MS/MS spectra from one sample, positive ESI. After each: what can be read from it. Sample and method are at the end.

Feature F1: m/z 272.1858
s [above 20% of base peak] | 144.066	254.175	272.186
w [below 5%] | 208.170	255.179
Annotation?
Likely formula C14H25NO4 ([M+H]+, ion C14H26NO4+). Confidence 0.74. Observed at 197 s.
Peak assignments: m/z 144.066 C6H10NO3+ | m/z 208.170 C13H22NO+ | m/z 254.175 C14H24NO3+ | m/z 272.186 C14H26NO4+ (precursor)

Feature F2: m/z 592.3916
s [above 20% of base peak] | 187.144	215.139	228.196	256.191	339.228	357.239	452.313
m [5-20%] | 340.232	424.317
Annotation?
Ion formula C27H54N5O9+; adduct and structure open. This ion alone may not settle the call. Confidence 0.91. Observed at 301 s.
Peak assignments: m/z 187.144 C9H19N2O2+ | m/z 215.139 C10H19N2O3+ | m/z 228.196 C13H26NO2+ | m/z 256.191 C14H26NO3+ | m/z 339.228 C18H31N2O4+ | m/z 357.239 C18H33N2O5+ | m/z 424.317 C23H42N3O4+ | m/z 452.313 C24H42N3O5+

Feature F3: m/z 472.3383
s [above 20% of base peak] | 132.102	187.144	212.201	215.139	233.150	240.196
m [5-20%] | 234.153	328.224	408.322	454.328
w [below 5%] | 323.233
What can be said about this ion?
Likely formula C24H45N3O6 ([M+H]+, ion C24H46N3O6+). Confidence 1.00. Observed at 375 s.
Peak assignments: m/z 132.102 C6H14NO2+ | m/z 187.144 C9H19N2O2+ | m/z 212.201 C13H26NO+ | m/z 215.139 C10H19N2O3+ | m/z 233.150 C10H21N2O4+ | m/z 240.196 C14H26NO2+ | m/z 323.233 C18H31N2O3+ | m/z 328.224 C16H30N3O4+ | m/z 408.322 C23H42N3O3+ | m/z 454.328 C24H44N3O5+

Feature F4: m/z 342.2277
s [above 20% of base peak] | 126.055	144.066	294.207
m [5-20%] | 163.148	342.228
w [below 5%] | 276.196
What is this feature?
Ion formula C18H32NO5+; adduct and structure open. Confidence 0.97. Observed at 273 s.
Peak assignments: m/z 126.055 C6H8NO2+ | m/z 144.066 C6H10NO3+ | m/z 163.148 C12H19+ | m/z 276.196 C17H26NO2+ | m/z 294.207 C17H28NO3+ | m/z 342.228 C18H32NO5+ (precursor)

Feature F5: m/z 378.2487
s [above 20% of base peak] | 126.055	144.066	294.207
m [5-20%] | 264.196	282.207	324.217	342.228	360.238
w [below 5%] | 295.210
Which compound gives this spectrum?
Likely formula C18H35NO7 ([M+H]+, ion C18H36NO7+). Confidence 0.98. Observed at 297 s.
Peak assignments: m/z 126.055 C6H8NO2+ | m/z 144.066 C6H10NO3+ | m/z 264.196 C16H26NO2+ | m/z 282.207 C16H28NO3+ | m/z 294.207 C17H28NO3+ | m/z 324.217 C18H30NO4+ | m/z 342.228 C18H32NO5+ | m/z 360.238 C18H34NO6+
Candidates for C18H35NO7 [M+H]+, with the chance of each: 15% CCCCCCCCCC(O)CC(=O)NC1C(O)OC(CO)C(O)C1O (in silico) | 9% CCCCCCCCCC(O)CC(=O)NC(C=O)C(O)C(O)C(O)CO | 3% CCCCCCCCCCC(O)C(=O)NC1C(O)OC(CO)C(O)C1O (in silico) | 73% none of these

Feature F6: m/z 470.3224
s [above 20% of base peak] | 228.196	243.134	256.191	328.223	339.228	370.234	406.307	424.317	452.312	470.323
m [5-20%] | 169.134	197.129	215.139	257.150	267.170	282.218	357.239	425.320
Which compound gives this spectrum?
Ion formula C24H44N3O6+; adduct and structure open. Confidence 1.00. Observed at 329 s.
Peak assignments: m/z 169.134 C9H17N2O+ | m/z 197.129 C10H17N2O2+ | m/z 215.139 C10H19N2O3+ | m/z 228.196 C13H26NO2+ | m/z 243.134 C11H19N2O4+ | m/z 256.191 C14H26NO3+ | m/z 257.150 C12H21N2O4+ | m/z 267.170 C14H23N2O3+ | m/z 282.218 C15H28N3O2+ | m/z 328.223 C16H30N3O4+ | m/z 339.228 C18H31N2O4+ | m/z 357.239 C18H33N2O5+ | m/z 370.234 C18H32N3O5+ | m/z 406.307 C23H40N3O3+ | m/z 424.317 C23H42N3O4+ | m/z 452.312 C24H42N3O5+ | m/z 470.323 C24H44N3O6+ (precursor)

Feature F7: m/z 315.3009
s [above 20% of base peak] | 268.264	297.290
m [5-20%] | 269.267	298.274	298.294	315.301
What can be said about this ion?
Likely formula C18H38N2O2 ([M+H]+, ion C18H39N2O2+). Confidence 0.73. Observed at 364 s.
Peak assignments: m/z 268.264 C17H34NO+ | m/z 297.290 C18H37N2O+ | m/z 298.274 C18H36NO2+ | m/z 315.301 C18H39N2O2+ (precursor)

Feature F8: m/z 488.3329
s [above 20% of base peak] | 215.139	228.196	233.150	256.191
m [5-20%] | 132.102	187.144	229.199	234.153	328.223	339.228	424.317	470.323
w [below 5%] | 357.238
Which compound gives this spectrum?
Likely formula C24H45N3O7 ([M+H]+, ion C24H46N3O7+). Class: Polypeptides. Confidence 1.00. Observed at 337 s.
Peak assignments: m/z 132.102 C6H14NO2+ | m/z 187.144 C9H19N2O2+ | m/z 215.139 C10H19N2O3+ | m/z 228.196 C13H26NO2+ | m/z 233.150 C10H21N2O4+ | m/z 256.191 C14H26NO3+ | m/z 328.223 C16H30N3O4+ | m/z 339.228 C18H31N2O4+ | m/z 357.238 C18H33N2O5+ | m/z 424.317 C23H42N3O4+ | m/z 470.323 C24H44N3O6+

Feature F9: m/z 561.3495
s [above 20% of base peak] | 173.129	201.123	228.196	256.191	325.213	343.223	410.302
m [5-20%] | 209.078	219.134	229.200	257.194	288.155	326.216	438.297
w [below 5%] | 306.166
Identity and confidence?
Unassigned. Observed at 301 s.

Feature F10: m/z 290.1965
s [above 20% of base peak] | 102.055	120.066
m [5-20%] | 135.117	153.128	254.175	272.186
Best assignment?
Likely formula C14H27NO5 ([M+H]+, ion C14H28NO5+). Class: Carboxylic acids and derivatives. Confidence 0.99. Observed at 257 s.
Peak assignments: m/z 102.055 C4H8NO2+ | m/z 120.066 C4H10NO3+ | m/z 135.117 C10H15+ | m/z 153.128 C10H17O+ | m/z 254.175 C14H24NO3+ | m/z 272.186 C14H26NO4+
Candidates for C14H27NO5 [M+H]+, with the chance of each: 12% 3-hydroxydecanoyl homoserine, CCCCCCCC(O)CC(=O)NC(CCO)C(=O)O (in silico) | 88% none of these

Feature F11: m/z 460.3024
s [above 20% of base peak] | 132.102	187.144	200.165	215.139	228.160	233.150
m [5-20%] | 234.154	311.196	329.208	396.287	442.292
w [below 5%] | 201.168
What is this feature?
Likely formula C22H41N3O7 ([M+H]+, ion C22H42N3O7+). Class: Polypeptides. Confidence 0.99. Observed at 270 s.
Peak assignments: m/z 132.102 C6H14NO2+ | m/z 187.144 C9H19N2O2+ | m/z 200.165 C11H22NO2+ | m/z 215.139 C10H19N2O3+ | m/z 228.160 C12H22NO3+ | m/z 233.150 C10H21N2O4+ | m/z 311.196 C16H27N2O4+ | m/z 329.208 C16H29N2O5+ | m/z 396.287 C21H38N3O4+ | m/z 442.292 C22H40N3O6+

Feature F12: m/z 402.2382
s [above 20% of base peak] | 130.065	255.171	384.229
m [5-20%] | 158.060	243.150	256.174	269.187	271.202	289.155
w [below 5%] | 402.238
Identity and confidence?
Likely formula C22H31N3O4 ([M+H]+, ion C22H32N3O4+). Class: Carboxylic acids and derivatives. Confidence 0.95. Observed at 338 s.
Peak assignments: m/z 130.065 C9H8N+ | m/z 158.060 C10H8NO+ | m/z 243.150 C15H19N2O+ | m/z 255.171 C13H23N2O3+ | m/z 269.187 C14H25N2O3+ | m/z 271.202 C14H27N2O3+ | m/z 289.155 C16H21N2O3+ | m/z 384.229 C22H30N3O3+ | m/z 402.238 C22H32N3O4+ (precursor)

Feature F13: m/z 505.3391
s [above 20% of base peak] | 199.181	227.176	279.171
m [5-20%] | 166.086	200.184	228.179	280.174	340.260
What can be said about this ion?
Likely formula C27H44N4O5 ([M+H]+, ion C27H45N4O5+). Class: Polypeptides. Confidence 0.98. Observed at 248 s.
Peak assignments: m/z 166.086 C9H12NO2+ | m/z 199.181 C11H23N2O+ | m/z 227.176 C12H23N2O2+ | m/z 279.171 C15H23N2O3+ | m/z 340.260 C18H34N3O3+

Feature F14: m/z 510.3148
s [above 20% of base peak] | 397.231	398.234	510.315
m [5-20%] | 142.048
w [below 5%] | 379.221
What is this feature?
Likely formula C24H45N3O7 ([M+Na]+, ion C24H45N3NaO7+). This ion alone may not settle the call. Confidence 0.92. Observed at 329 s.
Peak assignments: m/z 142.048 C4H9NNaO3+ | m/z 379.221 C18H32N2NaO5+ | m/z 397.231 C18H34N2NaO6+ | m/z 510.315 C24H45N3NaO7+ (precursor)

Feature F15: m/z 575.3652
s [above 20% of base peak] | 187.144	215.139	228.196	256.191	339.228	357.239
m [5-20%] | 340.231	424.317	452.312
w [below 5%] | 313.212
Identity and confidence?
Likely formula C27H50N4O9 ([M+H]+, ion C27H51N4O9+). Confidence 0.99. Observed at 301 s.
Peak assignments: m/z 187.144 C9H19N2O2+ | m/z 215.139 C10H19N2O3+ | m/z 228.196 C13H26NO2+ | m/z 256.191 C14H26NO3+ | m/z 313.212 C16H29N2O4+ | m/z 339.228 C18H31N2O4+ | m/z 357.239 C18H33N2O5+ | m/z 424.317 C23H42N3O4+ | m/z 452.312 C24H42N3O5+

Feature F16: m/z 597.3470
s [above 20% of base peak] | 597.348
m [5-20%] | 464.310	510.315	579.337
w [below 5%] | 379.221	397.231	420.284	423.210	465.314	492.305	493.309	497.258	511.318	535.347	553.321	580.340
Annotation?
Likely formula C27H50N4O9 ([M+Na]+, ion C27H50N4NaO9+). This ion alone may not settle the call. Confidence 0.92. Observed at 301 s.
Peak assignments: m/z 379.221 C18H32N2NaO5+ | m/z 420.284 C21H39N3NaO4+ | m/z 464.310 C23H43N3NaO5+ | m/z 492.305 C24H43N3NaO6+ | m/z 497.258 C21H38N4NaO8+ | m/z 510.315 C24H45N3NaO7+ | m/z 535.347 C26H48N4NaO6+ | m/z 553.321 C25H46N4NaO8+ | m/z 579.337 C27H48N4NaO8+ | m/z 597.348 C27H50N4NaO9+ (precursor)

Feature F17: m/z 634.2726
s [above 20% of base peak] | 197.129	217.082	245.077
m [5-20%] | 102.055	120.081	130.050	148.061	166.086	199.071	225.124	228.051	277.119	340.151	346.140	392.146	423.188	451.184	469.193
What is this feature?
Likely formula C29H39N5O11 ([M+H]+, ion C29H40N5O11+). Confidence 0.99. Observed at 202 s.
Peak assignments: m/z 102.055 C4H8NO2+ | m/z 120.081 C8H10N+ | m/z 130.050 C5H8NO3+ | m/z 148.061 C5H10NO4+ | m/z 166.086 C9H12NO2+ | m/z 197.129 C10H17N2O2+ | m/z 199.071 C8H11N2O4+ | m/z 217.082 C8H13N2O5+ | m/z 225.124 C11H17N2O3+ | m/z 228.051 C9H10NO6+ | m/z 245.077 C9H13N2O6+ | m/z 277.119 C14H17N2O4+ | m/z 340.151 C15H22N3O6+ | m/z 346.140 C17H20N3O5+ | m/z 392.146 C18H22N3O7+ | m/z 451.184 C20H27N4O8+ | m/z 469.193 C20H29N4O9+

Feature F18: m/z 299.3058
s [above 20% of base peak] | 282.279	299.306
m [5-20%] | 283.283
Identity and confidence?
Likely formula C18H38N2O ([M+H]+, ion C18H39N2O+). Confidence 0.99. Observed at 376 s.
Peak assignments: m/z 282.279 C18H36NO+ | m/z 299.306 C18H39N2O+ (precursor)
Candidates for C18H38N2O [M+H]+, with the chance of each: 25% N-(2-aminoethyl)hexadecanamide, CCCCCCCCCCCCCCCC(=O)NCCN | 6% CCCCCCCCCCCCCCC(=O)NCCCN (in silico) | 69% none of these

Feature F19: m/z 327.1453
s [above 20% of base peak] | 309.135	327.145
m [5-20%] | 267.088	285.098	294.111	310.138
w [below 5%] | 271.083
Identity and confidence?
Ion formula probably C17H19N4O3+. Confidence 0.85. Observed at 314 s.
Peak assignments: m/z 267.088 C14H11N4O2+ | m/z 271.083 C13H11N4O3+ | m/z 285.098 C14H13N4O3+ | m/z 294.111 C16H14N4O2+• | m/z 309.135 C17H17N4O2+ | m/z 327.145 C17H19N4O3+ (precursor)

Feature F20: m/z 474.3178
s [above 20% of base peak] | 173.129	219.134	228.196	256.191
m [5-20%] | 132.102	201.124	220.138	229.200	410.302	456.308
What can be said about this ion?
Likely formula C23H43N3O7 ([M+H]+, ion C23H44N3O7+). Class: Carboxylic acids and derivatives. Confidence 1.00. Observed at 325 s.
Peak assignments: m/z 132.102 C6H14NO2+ | m/z 173.129 C8H17N2O2+ | m/z 201.124 C9H17N2O3+ | m/z 219.134 C9H19N2O4+ | m/z 228.196 C13H26NO2+ | m/z 256.191 C14H26NO3+ | m/z 410.302 C22H40N3O4+ | m/z 456.308 C23H42N3O6+

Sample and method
Source: Collimonas sp. OK412
Instrument: Q Exactive
Preparation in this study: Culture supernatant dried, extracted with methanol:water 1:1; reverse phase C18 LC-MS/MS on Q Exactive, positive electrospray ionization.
Strain: Collimonas sp. OK412
Extract: methanol-water (1:1)
Material: culture supernatant
Method: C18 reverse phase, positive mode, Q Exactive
Medium: R2A
Dataset: Populus trees 153 microbial isolates
MassIVE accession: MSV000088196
